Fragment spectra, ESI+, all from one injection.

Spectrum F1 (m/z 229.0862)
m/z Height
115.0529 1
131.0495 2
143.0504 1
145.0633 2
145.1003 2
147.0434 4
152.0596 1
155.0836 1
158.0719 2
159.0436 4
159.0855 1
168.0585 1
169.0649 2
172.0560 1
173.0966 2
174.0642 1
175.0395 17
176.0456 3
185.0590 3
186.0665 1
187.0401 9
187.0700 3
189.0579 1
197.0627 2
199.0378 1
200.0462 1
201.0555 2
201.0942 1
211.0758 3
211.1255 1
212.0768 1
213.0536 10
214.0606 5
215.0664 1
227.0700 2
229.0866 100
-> C14H13O3+; most likely C14H12O3 as [M+H]+. No structure assigned. Confidence 0.95. Observed at 689 s.
Peak formulas, by exact mass: 131.0495 C9H7O+ (loss of C5H6O2) | 145.1003 C11H13+ (loss of C3O3) | 147.0434 C9H7O2+ (loss of C5H6O) | 158.0719 C11H10O+• | 159.0436 C10H7O2+ (loss of C4H6O) | 169.0649 C12H9O+ (loss of C2H4O2) | 173.0966 C12H13O+ (loss of C2O2) | 175.0395 C10H7O3+ (loss of C4H6) | 185.0590 C12H9O2+ (loss of C2H4O) | 199.0378 C12H7O3+ (loss of C2H6) | 211.0758 C14H11O2+ (loss of H2O) | 213.0536 C13H9O3+ (loss of CH4) | 229.0866 C14H13O3+ (precursor)
Chance of each structure for C14H12O3 [M+H]+: Seselin, CC1(C)C=Cc2c(ccc3ccc(=O)oc23)O1 0.19 | Xanthyletin, CC1(C)C=Cc2cc3ccc(=O)oc3cc2O1 0.11 | something else 0.70

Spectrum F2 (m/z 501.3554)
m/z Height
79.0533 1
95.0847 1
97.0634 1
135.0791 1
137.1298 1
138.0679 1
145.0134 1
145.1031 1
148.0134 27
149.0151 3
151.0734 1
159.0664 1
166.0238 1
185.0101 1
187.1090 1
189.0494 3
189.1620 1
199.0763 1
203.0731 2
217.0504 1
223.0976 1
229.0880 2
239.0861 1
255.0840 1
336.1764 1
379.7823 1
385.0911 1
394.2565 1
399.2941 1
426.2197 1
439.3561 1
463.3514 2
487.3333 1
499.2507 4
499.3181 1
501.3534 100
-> Ion formula C29H50NaO5+; adduct and structure open. This ion alone may not settle the call. Confidence 0.92. Observed at 687 s.
Peak formulas, by exact mass: 145.0134 C5H5O5+ | 148.0134 C6H5NaO3+• | 187.1090 C11H16NaO+ | 501.3534 C29H50NaO5+ (precursor)

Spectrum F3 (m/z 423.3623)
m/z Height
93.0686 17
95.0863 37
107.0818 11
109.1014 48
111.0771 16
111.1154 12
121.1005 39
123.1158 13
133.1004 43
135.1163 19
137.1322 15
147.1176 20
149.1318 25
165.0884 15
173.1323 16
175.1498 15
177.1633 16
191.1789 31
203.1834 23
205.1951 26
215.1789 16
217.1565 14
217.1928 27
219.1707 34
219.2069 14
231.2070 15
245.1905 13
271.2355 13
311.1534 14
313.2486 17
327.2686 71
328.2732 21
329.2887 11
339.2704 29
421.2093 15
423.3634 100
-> Ion formula C30H47O+; adduct and structure open. Confidence 0.98. Observed at 669 s.
Peak formulas, by exact mass: 95.0863 C7H11+ | 109.1014 C8H13+ | 121.1005 C9H13+ | 123.1158 C9H15+ | 133.1004 C10H13+ | 135.1163 C10H15+ | 137.1322 C10H17+ | 147.1176 C11H15+ | 149.1318 C11H17+ | 173.1323 C13H17+ | 177.1633 C13H21+ | 191.1789 C14H23+ | 205.1951 C15H25+ | 215.1789 C16H23+ | 245.1905 C17H25O+ | 327.2686 C23H35O+ (loss of C7H12) | 423.3634 C30H47O+ (precursor)

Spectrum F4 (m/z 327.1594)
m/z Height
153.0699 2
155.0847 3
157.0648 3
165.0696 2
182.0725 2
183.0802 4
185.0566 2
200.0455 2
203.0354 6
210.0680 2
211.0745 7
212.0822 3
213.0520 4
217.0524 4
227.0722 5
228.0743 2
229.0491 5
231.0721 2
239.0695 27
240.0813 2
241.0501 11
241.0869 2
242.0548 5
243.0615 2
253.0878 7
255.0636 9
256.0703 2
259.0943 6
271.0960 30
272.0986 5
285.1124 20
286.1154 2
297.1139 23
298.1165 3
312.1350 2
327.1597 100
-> C20H23O4+; most likely C20H22O4 as [M+H]+. No structure assigned. Confidence 0.98. Observed at 689 s.
Peak formulas, by exact mass: 153.0699 C12H9+ | 155.0847 C12H11+ | 157.0648 C11H9O+ | 165.0696 C13H9+ | 183.0802 C13H11O+ | 211.0745 C14H11O2+ | 212.0822 C14H12O2+• | 229.0491 C13H9O4+ (loss of C7H14) | 239.0695 C15H11O3+ (loss of C5H12O) | 241.0501 C14H9O4+ (loss of C6H14) | 271.0960 C16H15O4+ (loss of C4H8) | 285.1124 C17H17O4+ (loss of C3H6) | 327.1597 C20H23O4+ (precursor)
Chance of each structure for C20H22O4 [M+H]+: Dentatin, C=CC(C)(C)c1c2c(c(OC)c3ccc(=O)oc13)C=CC(C)(C)O2 0.29 | C=CC(C)(C)c1c(OC)c2c(c3ccc(=O)oc13)OC(C)(C)C=C2 0.17 | something else 0.54

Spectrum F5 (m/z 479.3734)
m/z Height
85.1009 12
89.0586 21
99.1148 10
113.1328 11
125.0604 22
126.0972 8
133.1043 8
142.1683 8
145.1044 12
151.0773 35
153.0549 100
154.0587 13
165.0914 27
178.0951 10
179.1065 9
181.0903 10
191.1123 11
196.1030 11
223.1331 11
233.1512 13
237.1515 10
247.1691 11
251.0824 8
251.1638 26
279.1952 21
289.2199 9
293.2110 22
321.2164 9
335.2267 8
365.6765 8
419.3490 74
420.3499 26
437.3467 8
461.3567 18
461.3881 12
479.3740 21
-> Ion formula C29H51O5+; adduct and structure open. Confidence 0.94. Observed at 688 s.
Peak formulas, by exact mass: 85.1009 C6H13+ | 113.1328 C8H17+ | 125.0604 C7H9O2+ | 153.0549 C8H9O3+ | 165.0914 C10H13O2+ | 179.1065 C11H15O2+ | 223.1331 C13H19O3+ | 247.1691 C16H23O2+ | 251.1638 C15H23O3+ | 279.1952 C17H27O3+ | 293.2110 C18H29O3+ | 479.3740 C29H51O5+ (precursor)
Chance of each structure for C29H50O5 [M+H]+: Homocastasterone, CCC(C(C)C)C(O)C(O)C(C)C1CCC2C3CC(=O)C4CC(O)C(O)CC4(C)C3CCC12C 0.10 | something else 0.90

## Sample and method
Organism or sample type: Citrus sinensis
Acquired on: maXis 4G
Preparation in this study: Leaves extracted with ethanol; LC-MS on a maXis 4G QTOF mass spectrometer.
Method: maXis 4G LC-MS
Material: leaf
Extract: ethanol
Project: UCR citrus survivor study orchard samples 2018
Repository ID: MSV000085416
